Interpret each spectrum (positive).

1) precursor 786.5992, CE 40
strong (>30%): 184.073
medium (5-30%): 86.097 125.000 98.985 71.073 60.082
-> Level 3: PC 36:2 | C44H84NO8P | [M+H]+. Eluted at 2.5 min.
Assigned peaks: 184.073: C5H15NO4P+; 125.000: C2H6O4P+; 98.985: H4O4P+; 86.097: C5H12N+; 60.082: C3H10N+

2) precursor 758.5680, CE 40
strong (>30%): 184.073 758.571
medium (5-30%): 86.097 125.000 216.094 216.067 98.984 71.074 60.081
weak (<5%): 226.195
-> phosphatidylcholine; PC 34:2; C42H80NO8P; [M+H]+. Eluted at 2.5 min.
Assigned peaks: 758.571: C42H81NO8P+ (precursor); 184.073: C5H15NO4P+; 125.000: C2H6O4P+; 98.984: H4O4P+; 86.097: C5H12N+; 60.081: C3H10N+

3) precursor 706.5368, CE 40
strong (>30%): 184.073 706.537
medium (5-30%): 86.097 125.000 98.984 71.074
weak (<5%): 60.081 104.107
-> [M+H]+ of PC 30:0, C38H76NO8P (rule-based lipid annotation). Eluted at 2.6 min.
Assigned peaks: 706.537: C38H77NO8P+ (precursor); 184.073: C5H15NO4P+; 125.000: C2H6O4P+; 98.984: H4O4P+; 86.097: C5H12N+

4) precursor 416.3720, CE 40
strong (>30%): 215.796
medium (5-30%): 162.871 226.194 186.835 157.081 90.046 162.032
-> No confident match or formula. Eluted at 2.6 min.

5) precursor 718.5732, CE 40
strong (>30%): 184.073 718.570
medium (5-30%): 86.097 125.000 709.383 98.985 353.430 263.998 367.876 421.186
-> ether phosphatidylcholine; PC O-32:1; C40H80NO7P; [M+H]+. Eluted at 2.8 min.
Assigned peaks: 718.570: C40H81NO7P+ (precursor); 184.073: C9H12O4+•; 125.000: C2H6O4P+; 98.985: H4O4P+; 86.097: C5H12N+

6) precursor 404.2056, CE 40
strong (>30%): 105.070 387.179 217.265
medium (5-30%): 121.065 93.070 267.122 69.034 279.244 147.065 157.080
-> Likely formula C22H26O6 ([M+NH4]+, ion C22H30NO6+). Eluted at 2.8 min.
Structure candidates for C22H26O6 [M+NH4]+, most likely first: Cc1ccc(C2OC3COC(c4ccc(C)cc4)OC3C(C(O)CO)O2)cc1 (47%); Cc1cccc(C2OC3COC(c4cccc(C)c4)OC3C(C(O)CO)O2)c1 (6%); Cc1ccccc1C1OC2COC(c3ccccc3C)OC2C(C(O)CO)O1 (5%); Cc1ccc(C2OCC(C3OC(c4ccc(C)cc4)OC3C(O)CO)O2)cc1 (4%); something else (38%)
Assigned peaks: 121.065: C8H9O+; 105.070: C8H9+; 93.070: C7H9+; 69.034: C4H5O+

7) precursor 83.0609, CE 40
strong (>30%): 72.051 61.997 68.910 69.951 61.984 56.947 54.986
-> No annotation. Eluted at 2.8 min.

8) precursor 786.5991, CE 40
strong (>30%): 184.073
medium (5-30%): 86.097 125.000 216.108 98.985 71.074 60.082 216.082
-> phosphatidylcholine; PC 36:2; C44H84NO8P; [M+H]+. Eluted at 2.9 min.
Assigned peaks: 216.082: C16H10N+; 184.073: C5H15NO4P+; 125.000: C2H6O4P+; 98.985: H4O4P+; 86.097: C5H12N+; 60.082: C3H10N+

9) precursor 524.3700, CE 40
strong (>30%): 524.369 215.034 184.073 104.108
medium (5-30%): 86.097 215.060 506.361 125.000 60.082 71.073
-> Fragments are those of a lysophosphatidylcholine. Mass fits LPC 18:0, C26H54NO7P, as [M+H]+. Eluted at 3.0 min.
Assigned peaks: 524.369: C26H55NO7P+ (precursor); 506.361: C26H53NO6P+ (H2O lost); 184.073: C5H15NO4P+; 125.000: C2H6O4P+; 104.108: C5H14NO+; 86.097: C5H12N+; 60.082: C3H10N+

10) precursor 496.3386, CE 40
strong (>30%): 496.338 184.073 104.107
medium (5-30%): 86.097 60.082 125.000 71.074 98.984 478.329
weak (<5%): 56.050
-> Fragments are those of a lysophosphatidylcholine. Mass fits LPC 16:0, C24H50NO7P, as [M+H]+. Eluted at 3.0 min.
Assigned peaks: 496.338: C24H51NO7P+ (precursor); 478.329: C24H49NO6P+ (H2O lost); 184.073: C5H15NO4P+; 125.000: C2H6O4P+; 104.107: C5H14NO+; 98.984: H4O4P+; 86.097: C5H12N+; 60.082: C3H10N+; 56.050: C3H6N+

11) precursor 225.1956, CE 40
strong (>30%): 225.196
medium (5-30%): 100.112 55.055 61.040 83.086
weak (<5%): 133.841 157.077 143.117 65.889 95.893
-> Level 3: C13H24N2O | [M+H]+ | Dicyclohexylurea or isomer | O=C(NC1CCCCC1)NC1CCCCC1. Eluted at 3.0 min.
Assigned peaks: 225.196: C13H25N2O+ (precursor); 143.117: C7H15N2O+ (C6H10 lost); 100.112: C6H14N+; 83.086: C6H11+; 55.055: C4H7+

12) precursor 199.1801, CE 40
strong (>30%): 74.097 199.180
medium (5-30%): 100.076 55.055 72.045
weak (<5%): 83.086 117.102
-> Likely formula C11H22N2O ([M+H]+, ion C11H23N2O+). Eluted at 3.0 min.
Structure candidates for C11H22N2O [M+H]+, most likely first: 3-cyclohexyl-1,1-diethylurea, CCN(CC)C(=O)NC1CCCCC1 (20%); something else (80%)
Assigned peaks: 199.180: C11H23N2O+ (precursor); 117.102: C5H13N2O+ (C6H10 lost); 100.076: C5H10NO+ (C6H13N lost); 83.086: C6H11+; 74.097: C4H12N+; 72.045: C3H6NO+; 55.055: C4H7+

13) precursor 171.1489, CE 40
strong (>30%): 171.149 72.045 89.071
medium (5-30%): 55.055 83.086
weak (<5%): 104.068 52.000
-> Likely formula C9H18N2O ([M+H]+, ion C9H19N2O+). Eluted at 3.1 min.
Structure candidates for C9H18N2O [M+H]+, most likely first: 3-Cyclohexyl-1,1-dimethylurea, CN(C)C(=O)NC1CCCCC1 (15%); something else (85%)
Assigned peaks: 171.149: C9H19N2O+ (precursor); 89.071: C3H9N2O+ (C6H10 lost); 83.086: C6H11+ (C3H8N2O lost); 72.045: C3H6NO+ (C6H13N lost); 55.055: C4H7+

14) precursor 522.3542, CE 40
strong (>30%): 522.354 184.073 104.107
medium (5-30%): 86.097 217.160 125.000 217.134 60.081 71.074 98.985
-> Level 3: LPC 18:1 | C26H52NO7P | [M+H]+. Eluted at 3.1 min.
Assigned peaks: 522.354: C26H53NO7P+ (precursor); 217.160: C15H21O+; 184.073: C5H15NO4P+; 125.000: C2H6O4P+; 104.107: C5H14NO+; 98.985: H4O4P+; 86.097: C5H12N+; 60.081: C3H10N+

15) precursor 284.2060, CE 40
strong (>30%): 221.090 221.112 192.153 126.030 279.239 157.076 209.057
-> No annotation. Eluted at 3.1 min.

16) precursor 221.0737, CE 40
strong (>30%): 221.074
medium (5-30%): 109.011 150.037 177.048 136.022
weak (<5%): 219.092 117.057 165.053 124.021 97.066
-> Best structure, with high confidence: 2-(4-Morpholinyl)benzothiazole, c1ccc2sc(N3CCOCC3)nc2c1 (C11H12N2OS, [M+H]+). Likely class: Benzothiazoles. Eluted at 3.2 min.
Structure candidates for C11H12N2OS [M+H]+, most likely first: 2-(4-Morpholinyl)benzothiazole, c1ccc2sc(N3CCOCC3)nc2c1 (90%); something else (10%)
Assigned peaks: 221.074: C11H13N2OS+ (precursor); 177.048: C9H9N2S+ (C2H4O lost); 150.037: C8H8NS+ (C3H5NO lost); 136.022: C7H6NS+ from *c1nc2ccccc2s1; 124.021: C6H6NS+ (C5H7NO lost); 117.057: C8H7N+•; 109.011: C6H5S+; 97.066: C6H9O+

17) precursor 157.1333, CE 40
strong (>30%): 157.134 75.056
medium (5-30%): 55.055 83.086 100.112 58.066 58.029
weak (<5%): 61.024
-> Likely formula C8H16N2O ([M+H]+, ion C8H17N2O+). Eluted at 3.3 min.
Structure candidates for C8H16N2O [M+H]+, most likely first: 1-cyclohexyl-3-methylurea, CNC(=O)NC1CCCCC1 (36%); something else (64%)
Assigned peaks: 157.134: C8H17N2O+ (precursor); 100.112: C6H14N+ (C2H3NO lost); 83.086: C6H11+ (C2H6N2O lost); 75.056: C2H7N2O+ (C6H10 lost); 58.066: C3H8N+ (C5H9NO lost); 58.029: C2H4NO+ (C6H13N lost); 55.055: C4H7+

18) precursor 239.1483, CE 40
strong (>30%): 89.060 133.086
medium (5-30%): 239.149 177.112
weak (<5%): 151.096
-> Ion formula C10H23O6+; adduct and structure open. Likely class: Organooxygen compounds. Eluted at 3.4 min.
Assigned peaks: 239.149: C10H23O6+ (precursor); 177.112: C8H17O4+ (C2H6O2 lost); 133.086: C6H13O3+; 89.060: C4H9O2+

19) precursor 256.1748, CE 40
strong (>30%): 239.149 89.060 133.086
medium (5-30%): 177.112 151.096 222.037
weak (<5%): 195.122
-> Best structure, with high confidence: pentaethylene glycol, OCCOCCOCCOCCOCCO (C10H22O6, [M+NH4]+). Likely class: Organooxygen compounds. Eluted at 3.4 min.
Structure candidates for C10H22O6 [M+NH4]+, most likely first: pentaethylene glycol, OCCOCCOCCOCCOCCO (91%); something else (9%)
Assigned peaks: 239.149: C10H23O6+ (NH3 lost); 177.112: C8H17O4+ from *CCOCCOCCOCCO; 151.096: C6H15O4+ from *OCCOCCOCCO; 133.086: C6H13O3+ from *CCOCCOCCO; 89.060: C4H9O2+ from *CCOCCO

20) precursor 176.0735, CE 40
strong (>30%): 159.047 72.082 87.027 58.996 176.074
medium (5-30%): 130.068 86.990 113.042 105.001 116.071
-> Likely formula C7H13NO2S ([M+H]+, ion C7H14NO2S+). Eluted at 3.4 min.
Structure candidates for C7H13NO2S [M+H]+, most likely first: 2-propyl-1,3-thiazolidine-4-carboxylic acid, CCCC1NC(C(=O)O)CS1 (42%); 2-propan-2-yl-1,3-thiazolidine-4-carboxylic acid, CC(C)C1NC(C(=O)O)CS1 (15%); something else (43%)
Assigned peaks: 176.074: C7H14NO2S+ (precursor); 159.047: C7H11O2S+ (NH3 lost); 130.068: C6H12NS+ (CH2O2 lost); 116.071: C5H10NO2+ (C2H4S lost); 113.042: C6H9S+ (CH5NO2 lost); 105.001: C3H5O2S+ (C4H9N lost); 87.027: C4H7S+ (C3H7NO2 lost); 86.990: C3H3OS+ (C4H11NO lost); 72.082: C4H10N+; 58.996: C2H3S+

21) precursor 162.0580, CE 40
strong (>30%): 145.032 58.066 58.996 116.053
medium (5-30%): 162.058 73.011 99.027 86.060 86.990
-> Likely formula C6H11NO2S ([M+H]+, ion C6H12NO2S+). Eluted at 3.6 min.
Structure candidates for C6H11NO2S [M+H]+, most likely first: CC1(C)NC(C(=O)O)CS1 (29%); 2-ethyl-1,3-thiazolidine-4-carboxylic acid, CCC1NC(C(=O)O)CS1 (24%); 6-methylthiomorpholine-3-carboxylic acid, CC1CNC(C(=O)O)CS1 (4%); something else (43%)
Assigned peaks: 162.058: C6H12NO2S+ (precursor); 145.032: C6H9O2S+ (NH3 lost); 116.053: C5H10NS+ (CH2O2 lost); 99.027: C5H7S+ (CH5NO2 lost); 86.990: C3H3OS+ (C3H9NO lost); 86.060: C4H8NO+ (C2H4OS lost); 73.011: C3H5S+ (C3H7NO2 lost); 58.996: C2H3S+; 58.066: C3H8N+

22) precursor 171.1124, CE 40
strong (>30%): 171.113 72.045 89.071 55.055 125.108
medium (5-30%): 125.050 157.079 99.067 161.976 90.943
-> Ion formula C8H15N2O2+; adduct and structure open. Eluted at 3.7 min.
Assigned peaks: 171.113: C8H15N2O2+ (precursor); 125.108: C7H13N2+ (CH2O2 lost); 89.071: C3H9N2O+ (C5H6O lost); 72.045: C3H6NO+ (C5H9NO lost); 55.055: C4H7+

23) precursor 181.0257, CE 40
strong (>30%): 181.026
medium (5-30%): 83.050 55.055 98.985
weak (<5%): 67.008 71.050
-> Ion formula C5H10O5P+; adduct and structure open. Eluted at 3.8 min.
Structure candidates for C5H9O5P [M+H]+, most likely first: O=P12OCC(CO)(CO1)CO2 (31%); O=P1(O)OCC2(COC2)CO1 (in silico) (6%); something else (63%)
Assigned peaks: 181.026: C5H10O5P+ (precursor); 98.985: H4O4P+ (C5H6O lost); 83.050: C5H7O+ (H3PO4 lost); 71.050: C4H7O+; 55.055: C4H7+

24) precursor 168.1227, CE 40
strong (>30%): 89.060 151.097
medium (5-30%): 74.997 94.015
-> Ion formula C6H18NO4+; adduct and structure open. Eluted at 3.9 min.
Structure candidates for C6H14O4 [M+NH4]+, most likely first: Triethylene glycol, OCCOCCOCCO (39%); something else (61%)
Assigned peaks: 151.097: C6H15O4+ (NH3 lost); 89.060: C4H9O2+ (C2H9NO2 lost)

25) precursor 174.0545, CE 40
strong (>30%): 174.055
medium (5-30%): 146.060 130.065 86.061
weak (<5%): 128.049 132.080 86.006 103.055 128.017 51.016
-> Likely formula C10H7NO2 ([M+H]+, ion C10H8NO2+). Eluted at 4.1 min.
Structure candidates for C10H7NO2 [M+H]+, most likely first: Quinoline-3-carboxylic acid, O=C(O)c1cnc2ccccc2c1 (23%); something else (77%)
Assigned peaks: 174.055: C10H8NO2+ (precursor); 146.060: C9H8NO+ (CO lost); 130.065: C9H8N+ (CO2 lost); 128.049: C9H6N+ (CH2O2 lost); 103.055: C8H7+ (C2HNO2 lost)

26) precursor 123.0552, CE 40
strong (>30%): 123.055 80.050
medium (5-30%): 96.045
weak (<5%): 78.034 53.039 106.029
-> Neutral formula C6H6N2O ([M+H]+); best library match Nicotinamide, SMILES O=C(N)c1cccnc1. Ambiguous: Isonicotinamide (NC(=O)c1ccncc1) fits too. Eluted at 4.3 min.
Assigned peaks: 123.055: C6H7N2O+ (precursor); 106.029: C6H4NO+ (NH3 lost); 96.045: C5H6NO+ (HCN lost); 80.050: C5H6N+ (HNCO lost); 78.034: C5H4N+ (CH3NO lost); 53.039: C4H5+ (C2H2N2O lost)

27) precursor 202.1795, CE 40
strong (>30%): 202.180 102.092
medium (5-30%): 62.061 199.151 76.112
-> Ion formula C11H24NO2+; adduct and structure open. Eluted at 4.9 min.
Assigned peaks: 202.180: C11H24NO2+ (precursor); 102.092: C5H12NO+; 62.061: C2H8NO+

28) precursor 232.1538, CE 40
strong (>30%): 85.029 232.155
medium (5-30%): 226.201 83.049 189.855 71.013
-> Ion formula C11H22NO4+; adduct and structure open. Eluted at 5.4 min.
Assigned peaks: 232.155: C11H22NO4+ (precursor); 85.029: C4H5O2+; 83.049: C5H7O+; 71.013: C3H3O2+

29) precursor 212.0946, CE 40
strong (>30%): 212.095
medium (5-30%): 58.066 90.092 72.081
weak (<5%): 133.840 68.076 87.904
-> Ion formula C7H18NO4S+; adduct and structure open. Eluted at 5.4 min.
Structure candidates for C7H17NO4S [M+H]+, most likely first: C[N+](C)(CCO)CCCS(=O)(=O)[O-] (27%); something else (73%)
Assigned peaks: 212.095: C7H18NO4S+ (precursor); 90.092: C4H12NO+; 72.081: C4H10N+; 58.066: C3H8N+

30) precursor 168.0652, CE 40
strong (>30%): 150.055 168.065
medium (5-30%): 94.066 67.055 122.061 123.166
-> Likely formula C8H9NO3 ([M+H]+, ion C8H10NO3+). Likely class: Pyridines and derivatives. Eluted at 5.5 min.
Structure candidates for C8H9NO3 [M+H]+, most likely first: Pyridoxal, Cc1ncc(CO)c(C=O)c1O (15%); something else (85%)
Assigned peaks: 168.065: C8H10NO3+ (precursor); 150.055: C8H8NO2+ (H2O lost); 122.061: C7H8NO+ (CH2O2 lost); 94.066: C6H8N+ (C2H2O3 lost); 67.055: C5H7+

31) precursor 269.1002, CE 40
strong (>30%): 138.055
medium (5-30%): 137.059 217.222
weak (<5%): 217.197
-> Unassigned. Eluted at 5.7 min.

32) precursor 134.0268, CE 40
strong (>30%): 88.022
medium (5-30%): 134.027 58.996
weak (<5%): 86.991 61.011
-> C4H7NO2S, seen as [M+H]+. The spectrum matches Thiazolidine-4-carboxylic acid, C1NC(C(=O)O)CS1 (MSI level 2). Eluted at 5.8 min.
Assigned peaks: 134.027: C4H8NO2S+ (precursor); 88.022: C3H6NS+ (CH2O2 lost); 86.991: C3H3OS+ (CH5NO lost); 61.011: C2H5S+ (C2H3NO2 lost); 58.996: C2H3S+ (C2H5NO2 lost)

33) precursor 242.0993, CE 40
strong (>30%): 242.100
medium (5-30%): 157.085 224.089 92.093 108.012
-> Ion formula C9H17NNaO5+; adduct and structure open. This ion alone may not settle the call. Eluted at 5.9 min.
Assigned peaks: 242.100: C9H17NNaO5+ (precursor); 224.089: C9H15NNaO4+ (H2O lost); 157.085: C6H14NaO3+ (C3H3NO2 lost)

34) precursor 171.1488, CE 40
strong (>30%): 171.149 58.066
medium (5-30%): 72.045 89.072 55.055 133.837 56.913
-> Ion formula C9H19N2O+; adduct and structure open. Eluted at 6.2 min.
Assigned peaks: 171.149: C9H19N2O+ (precursor); 89.072: C3H9N2O+ (C6H10 lost); 72.045: C3H6NO+ (C6H13N lost); 58.066: C3H8N+; 55.055: C4H7+

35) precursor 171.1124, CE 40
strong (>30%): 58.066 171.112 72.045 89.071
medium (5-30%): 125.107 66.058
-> Ion formula C8H15N2O2+; adduct and structure open. Eluted at 6.4 min.
Assigned peaks: 171.112: C8H15N2O2+ (precursor); 125.107: C7H13N2+ (CH2O2 lost); 89.071: C3H9N2O+ (C5H6O lost); 72.045: C3H6NO+ (C5H9NO lost); 58.066: C3H8N+

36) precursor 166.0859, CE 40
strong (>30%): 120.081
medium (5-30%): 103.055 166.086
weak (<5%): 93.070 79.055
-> Phenylalanine, C9H11NO2, [M+H]+, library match (level 2). SMILES NC(Cc1ccccc1)C(=O)O. Eluted at 6.5 min.
Assigned peaks: 166.086: C9H12NO2+ (precursor); 120.081: C8H10N+ (CH2O2 lost); 103.055: C8H7+ (CH5NO2 lost); 93.070: C7H9+ (C2H3NO2 lost); 79.055: C6H7+ (C3H5NO2 lost)

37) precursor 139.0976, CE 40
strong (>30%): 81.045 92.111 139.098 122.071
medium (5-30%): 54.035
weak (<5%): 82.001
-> Ion formula C6H11N4+; adduct and structure open. Likely class: Diazines. Eluted at 7.1 min.
Assigned peaks: 139.098: C6H11N4+ (precursor); 122.071: C6H8N3+ (NH3 lost); 81.045: C4H5N2+ (C2H6N2 lost); 54.035: C3H4N+ (C3H7N3 lost)

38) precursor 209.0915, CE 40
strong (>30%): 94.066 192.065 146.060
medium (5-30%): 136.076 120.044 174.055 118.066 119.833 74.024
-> [M+H]+ of Kynurenine (C10H12N2O3); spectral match. Nc1ccccc1C(=O)CC(N)C(=O)O. Eluted at 7.2 min.
Assigned peaks: 192.065: C10H10NO3+ (NH3 lost); 174.055: C10H8NO2+ (H2O + NH3 lost); 146.060: C9H8NO+ (CH5NO2 lost); 136.076: C8H10NO+ from *CC(=O)c1ccccc1N; 120.044: C7H6NO+ from *C(=O)c1ccccc1N; 118.066: C8H8N+ (C2H5NO3 lost); 94.066: C6H8N+ from *c1ccccc1N; 74.024: C2H4NO2+

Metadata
Acquired on: Thermo Q Exactive Orbitrap
Sample: run type: medium control; treatment: untreated; material: DMEM with 10% fetal bovine serum; chromatography: HILIC; SeQuant ZIC-pHILIC 5um polymer, 150x2.1mm; group: NT
Data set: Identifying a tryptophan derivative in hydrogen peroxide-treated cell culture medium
